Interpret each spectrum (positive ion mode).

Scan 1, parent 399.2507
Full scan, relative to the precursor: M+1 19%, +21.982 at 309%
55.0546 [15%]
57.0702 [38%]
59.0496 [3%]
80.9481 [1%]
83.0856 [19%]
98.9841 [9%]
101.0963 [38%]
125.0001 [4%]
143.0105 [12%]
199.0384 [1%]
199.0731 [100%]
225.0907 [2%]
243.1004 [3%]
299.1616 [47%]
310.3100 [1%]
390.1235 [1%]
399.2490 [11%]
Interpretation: Tri(butoxyethyl)phosphate, CCCCOCCOP(=O)(OCCOCCCC)OCCOCCCC; C18H39O7P, [M+H]+. No standard was run. Class: Organic phosphoric acids and derivatives. (p = 0.97). It comes off at 14.7 min. Energy setting: 32.
Peak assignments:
  55.0546 C4H7+
  57.0702 C4H9+ (piece *CCCC)
  83.0856 C6H11+
  98.9841 H4O4P+
  101.0963 C6H13O+ (piece *CCOCCCC)
  143.0105 C2H8O5P+
  199.0731 C6H16O5P+
  299.1616 C12H28O6P+ (piece *OP(=O)(OCCOCCCC)OCCOCCCC)
  399.2490 C18H40O7P+ precursor
Structure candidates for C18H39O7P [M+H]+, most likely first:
  97% Tri(butoxyethyl)phosphate, CCCCOCCOP(=O)(OCCOCCCC)OCCOCCCC
  3% not listed

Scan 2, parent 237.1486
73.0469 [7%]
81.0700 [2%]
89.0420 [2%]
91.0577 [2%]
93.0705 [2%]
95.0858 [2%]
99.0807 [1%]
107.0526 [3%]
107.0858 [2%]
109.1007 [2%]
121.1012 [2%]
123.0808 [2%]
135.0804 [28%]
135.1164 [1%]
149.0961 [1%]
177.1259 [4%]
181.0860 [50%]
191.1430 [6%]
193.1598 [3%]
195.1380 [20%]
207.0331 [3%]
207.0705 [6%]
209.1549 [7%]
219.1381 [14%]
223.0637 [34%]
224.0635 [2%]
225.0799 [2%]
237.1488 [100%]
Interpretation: Ion formula C14H21O3+; adduct and structure open. (p = 0.98). It comes off at 14.5 min. Energy setting: 32.
Peak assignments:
  123.0808 C8H11O+ (C6H10O2 lost)
  135.0804 C9H11O+ (C5H10O2 lost)
  181.0860 C10H13O3+ (C4H8 lost)
  191.1430 C13H19O+ (CH2O2 lost)
  193.1598 C13H21O+ (CO2 lost)
  195.1380 C12H19O2+ (C2H2O lost)
  219.1381 C14H19O2+ (H2O lost)
  237.1488 C14H21O3+ precursor

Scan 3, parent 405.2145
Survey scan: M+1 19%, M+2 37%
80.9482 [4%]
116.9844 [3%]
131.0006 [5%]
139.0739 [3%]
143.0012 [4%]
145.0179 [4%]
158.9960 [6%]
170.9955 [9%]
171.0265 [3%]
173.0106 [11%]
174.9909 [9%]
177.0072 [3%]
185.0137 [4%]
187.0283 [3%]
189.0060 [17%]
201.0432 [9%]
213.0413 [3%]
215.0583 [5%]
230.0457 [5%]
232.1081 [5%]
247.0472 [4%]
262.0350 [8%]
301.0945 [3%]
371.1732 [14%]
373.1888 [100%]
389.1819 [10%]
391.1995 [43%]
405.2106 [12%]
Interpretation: Unassigned. It comes off at 14.6 min. Energy setting: 32.

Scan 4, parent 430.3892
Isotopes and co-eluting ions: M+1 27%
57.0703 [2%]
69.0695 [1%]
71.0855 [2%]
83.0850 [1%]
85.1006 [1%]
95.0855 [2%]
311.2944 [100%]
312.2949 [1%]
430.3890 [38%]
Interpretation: Ion formula C25H52NO4+; adduct and structure open. Class: Fatty Acyls. (p = 0.93). It comes off at 14.8 min. Energy setting: 32.
Peak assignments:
  311.2944 C20H39O2+ (C5H13NO2 lost)
  430.3890 C25H52NO4+ precursor

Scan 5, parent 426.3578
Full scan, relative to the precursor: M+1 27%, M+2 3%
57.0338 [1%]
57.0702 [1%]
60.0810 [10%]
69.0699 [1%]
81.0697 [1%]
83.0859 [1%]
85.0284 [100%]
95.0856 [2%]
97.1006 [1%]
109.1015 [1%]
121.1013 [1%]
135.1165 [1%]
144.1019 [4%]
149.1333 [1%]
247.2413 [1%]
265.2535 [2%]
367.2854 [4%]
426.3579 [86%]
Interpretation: Ion formula C25H48NO4+; adduct and structure open. Class: Fatty Acyls. (p = 1.00). It comes off at 14.5 min. Energy setting: 32.
Peak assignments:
  60.0810 C3H10N+
  85.0284 C4H5O2+
  144.1019 C7H14NO2+
  367.2854 C22H39O4+ (C3H9N lost)
  426.3579 C25H48NO4+ precursor

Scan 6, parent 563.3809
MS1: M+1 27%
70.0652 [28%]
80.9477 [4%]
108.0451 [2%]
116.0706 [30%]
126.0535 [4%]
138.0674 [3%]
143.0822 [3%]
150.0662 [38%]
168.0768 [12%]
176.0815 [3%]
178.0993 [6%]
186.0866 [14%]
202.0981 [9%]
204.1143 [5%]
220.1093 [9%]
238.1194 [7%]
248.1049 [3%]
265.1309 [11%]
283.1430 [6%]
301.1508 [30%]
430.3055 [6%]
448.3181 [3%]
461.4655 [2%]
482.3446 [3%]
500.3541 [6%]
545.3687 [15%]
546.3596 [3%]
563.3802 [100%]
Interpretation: Ion formula C30H51N4O6+; adduct and structure open. (p = 0.93). It comes off at 14.8 min. Energy setting: 32.
Peak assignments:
  70.0652 C4H8N+
  108.0451 C6H6NO+
  116.0706 C5H10NO2+
  126.0535 C4H6N4O+•
  143.0822 C6H11N2O2+
  150.0662 C7H8N3O+
  168.0768 C7H10N3O2+
  176.0815 C9H10N3O+
  178.0993 C11H14O2+•
  186.0866 C7H12N3O3+
  202.0981 C11H12N3O+
  220.1093 C13H16O3+•
  238.1194 C11H16N3O3+
  265.1309 C14H19NO4+•
  301.1508 C12H21N4O5+
  430.3055 C25H40N3O3+ (C5H11NO3 lost)
  448.3181 C25H42N3O4+ (C5H9NO2 lost)
  545.3687 C30H49N4O5+ (H2O lost)
  563.3802 C30H51N4O6+ precursor

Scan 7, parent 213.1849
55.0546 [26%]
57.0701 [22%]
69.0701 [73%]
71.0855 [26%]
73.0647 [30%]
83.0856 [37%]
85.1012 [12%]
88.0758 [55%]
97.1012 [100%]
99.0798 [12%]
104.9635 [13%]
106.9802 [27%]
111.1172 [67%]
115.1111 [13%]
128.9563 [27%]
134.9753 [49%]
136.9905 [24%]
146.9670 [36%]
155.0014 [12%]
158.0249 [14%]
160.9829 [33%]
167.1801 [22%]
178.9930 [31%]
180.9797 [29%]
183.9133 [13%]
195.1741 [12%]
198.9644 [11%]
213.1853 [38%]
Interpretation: Ion formula C13H25O2+; adduct and structure open. (p = 0.97). It comes off at 14.7 min. Energy setting: 32.
Peak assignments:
  55.0546 C4H7+ (C9H18O2 lost)
  57.0701 C4H9+ (C9H16O2 lost)
  69.0701 C5H9+ (C8H16O2 lost)
  71.0855 C5H11+ (C8H14O2 lost)
  73.0647 C4H9O+ (C9H16O lost)
  83.0856 C6H11+ (C7H14O2 lost)
  85.1012 C6H13+ (C7H12O2 lost)
  97.1012 C7H13+ (C6H12O2 lost)
  99.0798 C6H11O+ (C7H14O lost)
  111.1172 C8H15+ (C5H10O2 lost)
  115.1111 C7H15O+ (C6H10O lost)
  167.1801 C12H23+ (CH2O2 lost)
  195.1741 C13H23O+ (H2O lost)
  213.1853 C13H25O2+ precursor

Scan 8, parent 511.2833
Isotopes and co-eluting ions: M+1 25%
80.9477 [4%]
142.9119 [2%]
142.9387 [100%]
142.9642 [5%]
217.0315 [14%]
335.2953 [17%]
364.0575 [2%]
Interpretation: Unassigned. It comes off at 14.9 min. Energy setting: 32.

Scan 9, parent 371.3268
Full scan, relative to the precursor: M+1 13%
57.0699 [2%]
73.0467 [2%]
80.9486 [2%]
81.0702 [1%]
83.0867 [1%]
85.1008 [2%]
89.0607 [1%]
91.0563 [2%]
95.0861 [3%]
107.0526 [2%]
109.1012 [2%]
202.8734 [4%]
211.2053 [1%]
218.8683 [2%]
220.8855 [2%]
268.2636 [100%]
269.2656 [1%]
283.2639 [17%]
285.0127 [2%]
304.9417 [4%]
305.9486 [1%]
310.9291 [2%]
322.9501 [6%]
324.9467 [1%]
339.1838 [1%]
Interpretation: Ion formula C21H43N2O3+; adduct and structure open. (p = 1.00). It comes off at 14.7 min. Energy setting: 32.
Peak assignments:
  268.2636 C17H34NO+ (C4H9NO2 lost)
  283.2639 C18H35O2+ (C3H8N2O lost)

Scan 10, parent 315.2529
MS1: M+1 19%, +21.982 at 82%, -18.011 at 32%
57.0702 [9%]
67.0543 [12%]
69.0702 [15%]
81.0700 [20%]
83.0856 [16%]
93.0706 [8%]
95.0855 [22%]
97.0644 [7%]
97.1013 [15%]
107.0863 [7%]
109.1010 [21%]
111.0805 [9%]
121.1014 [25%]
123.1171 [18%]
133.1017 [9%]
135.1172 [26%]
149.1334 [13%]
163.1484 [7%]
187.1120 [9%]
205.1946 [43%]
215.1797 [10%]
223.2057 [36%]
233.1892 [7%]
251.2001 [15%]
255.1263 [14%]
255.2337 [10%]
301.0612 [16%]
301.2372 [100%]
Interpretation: Likely formula C18H34O4 ([M+H]+, ion C18H35O4+). (p = 0.98). It comes off at 14.6 min. Energy setting: 32.
Peak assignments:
  57.0702 C4H9+
  67.0543 C5H7+
  69.0702 C5H9+
  81.0700 C6H9+
  83.0856 C6H11+
  93.0706 C7H9+
  95.0855 C7H11+
  97.0644 C6H9O+
  97.1013 C7H13+
  107.0863 C8H11+
  109.1010 C8H13+
  111.0805 C7H11O+
  121.1014 C9H13+ (C9H22O4 lost)
  123.1171 C9H15+ (C9H20O4 lost)
  133.1017 C10H13+ (C8H22O4 lost)
  135.1172 C10H15+ (C8H20O4 lost)
  149.1334 C11H17+ (C7H18O4 lost)
  163.1484 C12H19+ (C6H16O4 lost)
  205.1946 C15H25+ (C3H10O4 lost)
  215.1797 C16H23+ (C2H12O4 lost)
  223.2057 C15H27O+ (C3H8O3 lost)
  251.2001 C16H27O2+ (C2H8O2 lost)
  301.2372 C17H33O4+ (CH2 lost)

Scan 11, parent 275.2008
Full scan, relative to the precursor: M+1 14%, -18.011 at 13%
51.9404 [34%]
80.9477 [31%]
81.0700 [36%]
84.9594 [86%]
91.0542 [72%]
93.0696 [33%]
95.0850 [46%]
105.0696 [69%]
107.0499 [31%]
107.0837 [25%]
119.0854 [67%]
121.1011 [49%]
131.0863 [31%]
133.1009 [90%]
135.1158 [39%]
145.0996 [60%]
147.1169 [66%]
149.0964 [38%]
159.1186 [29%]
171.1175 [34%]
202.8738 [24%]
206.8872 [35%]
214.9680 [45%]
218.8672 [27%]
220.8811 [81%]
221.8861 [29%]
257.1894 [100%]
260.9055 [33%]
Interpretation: Ion formula C18H27O2+; adduct and structure open. (p = 0.99). It comes off at 14.6 min. Energy setting: 32.
Peak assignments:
  81.0700 C6H9+ (C12H18O2 lost)
  91.0542 C7H7+ (C11H20O2 lost)
  93.0696 C7H9+ (C11H18O2 lost)
  95.0850 C7H11+ (C11H16O2 lost)
  105.0696 C8H9+ (C10H18O2 lost)
  107.0499 C7H7O+ (C11H20O lost)
  119.0854 C9H11+ (C9H16O2 lost)
  121.1011 C9H13+ (C9H14O2 lost)
  131.0863 C10H11+ (C8H16O2 lost)
  133.1009 C10H13+ (C8H14O2 lost)
  147.1169 C11H15+ (C7H12O2 lost)
  149.0964 C10H13O+ (C8H14O lost)
  171.1175 C13H15+ (C5H12O2 lost)
  257.1894 C18H25O+ (H2O lost)

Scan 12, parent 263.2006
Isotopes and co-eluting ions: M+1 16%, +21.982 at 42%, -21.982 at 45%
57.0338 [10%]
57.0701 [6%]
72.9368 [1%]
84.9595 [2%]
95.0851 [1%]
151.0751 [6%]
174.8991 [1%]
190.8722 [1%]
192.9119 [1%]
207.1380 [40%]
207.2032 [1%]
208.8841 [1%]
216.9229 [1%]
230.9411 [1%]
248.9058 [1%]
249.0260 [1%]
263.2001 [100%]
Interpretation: Likely formula C17H26O2 ([M+H]+, ion C17H27O2+). (p = 0.96). It comes off at 14.7 min. Energy setting: 32.
Peak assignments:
  57.0338 C3H5O+
  57.0701 C4H9+
  151.0751 C9H11O2+ (C8H16 lost)
  207.1380 C13H19O2+ (C4H8 lost)
  263.2001 C17H27O2+ precursor
Structure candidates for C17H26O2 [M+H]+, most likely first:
  48% 1-(3,5-ditert-butyl-4-hydroxyphenyl)propan-1-one, CCC(=O)c1cc(C(C)(C)C)c(O)c(C(C)(C)C)c1
  52% not listed

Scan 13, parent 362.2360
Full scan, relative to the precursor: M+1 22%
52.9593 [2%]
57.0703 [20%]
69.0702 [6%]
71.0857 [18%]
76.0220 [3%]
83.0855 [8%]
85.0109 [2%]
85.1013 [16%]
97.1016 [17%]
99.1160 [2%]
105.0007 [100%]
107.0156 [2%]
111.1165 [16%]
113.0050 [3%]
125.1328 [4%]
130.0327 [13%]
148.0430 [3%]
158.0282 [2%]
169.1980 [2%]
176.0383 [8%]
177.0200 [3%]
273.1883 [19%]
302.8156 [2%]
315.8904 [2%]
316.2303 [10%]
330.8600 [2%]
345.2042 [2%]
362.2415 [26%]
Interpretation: Likely formula C18H35NO4S ([M+H]+, ion C18H36NO4S+). Class: Carboxylic acids and derivatives. (p = 0.96). It comes off at 14.8 min. Energy setting: 32.
Peak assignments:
  57.0703 C4H9+
  69.0702 C5H9+
  71.0857 C5H11+
  83.0855 C6H11+
  85.1013 C6H13+
  97.1016 C7H13+
  105.0007 C3H5O2S+
  111.1165 C8H15+
  130.0327 C5H8NOS+
  176.0383 C6H10NO3S+ (C12H26O lost)
  273.1883 C15H29O2S+ (C3H7NO2 lost)
  316.2303 C17H34NO2S+ (CH2O2 lost)
Structure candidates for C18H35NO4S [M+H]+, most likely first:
  22% CCCCCCCCCCCCOC(=O)CCSCC(N)C(=O)O (in silico)
  78% not listed

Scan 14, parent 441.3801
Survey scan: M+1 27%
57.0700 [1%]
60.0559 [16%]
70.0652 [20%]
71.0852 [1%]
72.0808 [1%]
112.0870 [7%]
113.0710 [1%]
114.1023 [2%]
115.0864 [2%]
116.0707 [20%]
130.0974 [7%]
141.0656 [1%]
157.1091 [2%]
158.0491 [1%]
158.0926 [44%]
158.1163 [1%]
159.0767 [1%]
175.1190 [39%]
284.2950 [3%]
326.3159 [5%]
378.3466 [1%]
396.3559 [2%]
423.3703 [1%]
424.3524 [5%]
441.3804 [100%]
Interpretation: Level 3: C24H48N4O3 | [M+H]+ | CCCCCCCCCCCCCCCCCC(=O)NC(CCCN=C(N)N)C(=O)O or isomer Branching and double-bond position are not determined by this spectrum. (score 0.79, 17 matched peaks). It comes off at 14.6 min. Energy setting: 32.
Peak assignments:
  57.0700 C4H9+
  70.0652 C4H8N+
  71.0852 C5H11+
  72.0808 C4H10N+
  112.0870 C5H10N3+
  113.0710 C5H9N2O+
  114.1023 C5H12N3+
  115.0864 C5H11N2O+
  116.0707 C5H10NO2+
  130.0974 C5H12N3O+
  141.0656 C6H9N2O2+
  157.1091 C6H13N4O+
  158.0926 C6H12N3O2+
  159.0767 C6H11N2O3+
  175.1190 C6H15N4O2+
  284.2950 C18H38NO+ (C6H11N3O2 lost)
  424.3524 C24H46N3O3+ (NH3 lost)
  441.3804 C24H49N4O3+ precursor

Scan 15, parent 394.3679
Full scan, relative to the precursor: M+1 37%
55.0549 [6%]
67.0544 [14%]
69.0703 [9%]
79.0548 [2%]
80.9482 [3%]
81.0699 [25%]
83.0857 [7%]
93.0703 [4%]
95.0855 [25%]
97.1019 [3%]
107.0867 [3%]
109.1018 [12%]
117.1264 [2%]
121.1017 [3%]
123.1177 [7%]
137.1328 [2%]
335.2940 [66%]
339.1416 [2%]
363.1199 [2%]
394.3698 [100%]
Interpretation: Ion formula C25H48NO2+; adduct and structure open. (p = 0.98). It comes off at 14.7 min. Energy setting: 32.
Peak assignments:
  55.0549 C4H7+
  67.0544 C5H7+
  69.0703 C5H9+
  81.0699 C6H9+
  83.0857 C6H11+
  93.0703 C7H9+
  95.0855 C7H11+
  97.1019 C7H13+
  109.1018 C8H13+
  121.1017 C9H13+
  123.1177 C9H15+
  335.2940 C22H39O2+ (C3H9N lost)
  394.3698 C25H48NO2+ precursor

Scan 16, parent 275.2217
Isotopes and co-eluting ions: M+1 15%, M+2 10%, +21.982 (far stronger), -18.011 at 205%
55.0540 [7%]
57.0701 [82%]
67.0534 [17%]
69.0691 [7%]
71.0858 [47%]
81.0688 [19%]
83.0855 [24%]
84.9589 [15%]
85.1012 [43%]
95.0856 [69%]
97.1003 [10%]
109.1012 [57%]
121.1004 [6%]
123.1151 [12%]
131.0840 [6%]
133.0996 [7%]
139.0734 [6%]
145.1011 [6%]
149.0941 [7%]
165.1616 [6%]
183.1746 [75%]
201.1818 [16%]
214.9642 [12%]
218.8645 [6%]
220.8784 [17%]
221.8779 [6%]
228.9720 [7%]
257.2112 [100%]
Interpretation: Lipid MG 12:0 (C15H30O4, [M+H]+); chains and positions are not fixed. (p = 0.92). It comes off at 14.7 min. Energy setting: 32.
Peak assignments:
  55.0540 C4H7+
  57.0701 C4H9+
  67.0534 C5H7+
  69.0691 C5H9+
  71.0858 C5H11+
  83.0855 C6H11+ (C9H20O4 lost)
  85.1012 C6H13+ (C9H18O4 lost)
  95.0856 C7H11+ (C8H20O4 lost)
  97.1003 C7H13+ (C8H18O4 lost)
  109.1012 C8H13+ (C7H18O4 lost)
  121.1004 C9H13+ (C6H18O4 lost)
  145.1011 C11H13+ (C4H18O4 lost)
  183.1746 C12H23O+ (C3H8O3 lost)
  257.2112 C15H29O3+ (H2O lost)

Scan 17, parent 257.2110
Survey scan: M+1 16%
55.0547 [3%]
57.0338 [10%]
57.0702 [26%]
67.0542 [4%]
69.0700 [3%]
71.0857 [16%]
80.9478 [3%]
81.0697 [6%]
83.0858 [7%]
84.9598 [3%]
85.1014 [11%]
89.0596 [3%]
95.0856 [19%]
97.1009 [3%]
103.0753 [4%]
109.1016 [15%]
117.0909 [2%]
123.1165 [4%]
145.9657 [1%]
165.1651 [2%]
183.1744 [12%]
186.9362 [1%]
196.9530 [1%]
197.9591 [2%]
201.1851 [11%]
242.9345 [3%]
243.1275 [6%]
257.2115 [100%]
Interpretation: Ion formula C15H29O3+; adduct and structure open. Class: Glycerolipids. (p = 1.00). It comes off at 14.6 min. Energy setting: 32.
Peak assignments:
  55.0547 C4H7+
  57.0338 C3H5O+
  57.0702 C4H9+
  67.0542 C5H7+ (C10H22O3 lost)
  69.0700 C5H9+ (C10H20O3 lost)
  71.0857 C5H11+ (C10H18O3 lost)
  81.0697 C6H9+ (C9H20O3 lost)
  83.0858 C6H11+ (C9H18O3 lost)
  85.1014 C6H13+ (C9H16O3 lost)
  95.0856 C7H11+ (C8H18O3 lost)
  97.1009 C7H13+ (C8H16O3 lost)
  103.0753 C5H11O2+ (C10H18O lost)
  109.1016 C8H13+ (C7H16O3 lost)
  117.0909 C6H13O2+ (C9H16O lost)
  123.1165 C9H15+ (C6H14O3 lost)
  183.1744 C12H23O+ (C3H6O2 lost)
  201.1851 C12H25O2+ (C3H4O lost)
  257.2115 C15H29O3+ precursor

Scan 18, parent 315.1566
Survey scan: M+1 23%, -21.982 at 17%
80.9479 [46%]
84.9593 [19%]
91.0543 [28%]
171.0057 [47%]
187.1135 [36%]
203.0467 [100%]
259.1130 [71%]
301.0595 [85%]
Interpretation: No annotation. It comes off at 14.6 min. Energy setting: 32.

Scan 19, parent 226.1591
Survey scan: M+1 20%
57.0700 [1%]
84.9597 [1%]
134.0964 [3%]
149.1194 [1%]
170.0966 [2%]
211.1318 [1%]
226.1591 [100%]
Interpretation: Ion formula C16H20N+; adduct and structure open. Class: Benzene and substituted derivatives. (p = 1.00). It comes off at 14.8 min. Energy setting: 32.
Peak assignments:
  57.0700 C4H9+ (C12H11N lost)
  134.0964 C9H12N+ (C7H8 lost)
  149.1194 C10H15N+•
  170.0966 C12H12N+ (C4H8 lost)
  226.1591 C16H20N+ precursor

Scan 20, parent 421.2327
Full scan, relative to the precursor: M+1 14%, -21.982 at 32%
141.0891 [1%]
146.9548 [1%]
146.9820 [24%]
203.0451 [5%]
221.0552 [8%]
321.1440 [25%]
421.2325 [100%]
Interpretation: Likely formula C18H39O7P ([M+Na]+, ion C18H39NaO7P+). Class: Organic phosphoric acids and derivatives. (p = 1.00). It comes off at 14.7 min. Energy setting: 32.
Peak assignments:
  141.0891 C6H14NaO2+
  146.9820 C2H5NaO4P+
  203.0451 C6H13NaO4P+
  221.0552 C6H15NaO5P+
  321.1440 C12H27NaO6P+ (C6H12O lost)
  421.2325 C18H39NaO7P+ precursor
Structure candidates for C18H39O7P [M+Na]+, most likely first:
  17% Tri(butoxyethyl)phosphate, CCCCOCCOP(=O)(OCCOCCCC)OCCOCCCC
  83% not listed

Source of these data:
Sample origin: Homo sapiens
Acquired on: Thermo Q Exactive HF-X Orbitrap
Study design: Pilot study testing the feasibility of untargeted metabolomics on human seminal plasma from a cohort on environmental effects on sperm and development. Samples are grouped by semen quality and live birth outcome, alongside NIST plasma reference material and pooled QC samples.
Preparation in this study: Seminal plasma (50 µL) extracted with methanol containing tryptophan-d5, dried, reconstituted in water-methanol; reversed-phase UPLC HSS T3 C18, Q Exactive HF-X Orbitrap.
Sample: run type: standard; material: NIST SRM 1950 blood plasma; chromatography: Reversed phase; Acquity UPLC HSS T3 C18 (100 x 2.1mm, 1.8um)
Title: Sperm Environmental Epigenetics and Development Study (SEEDS)
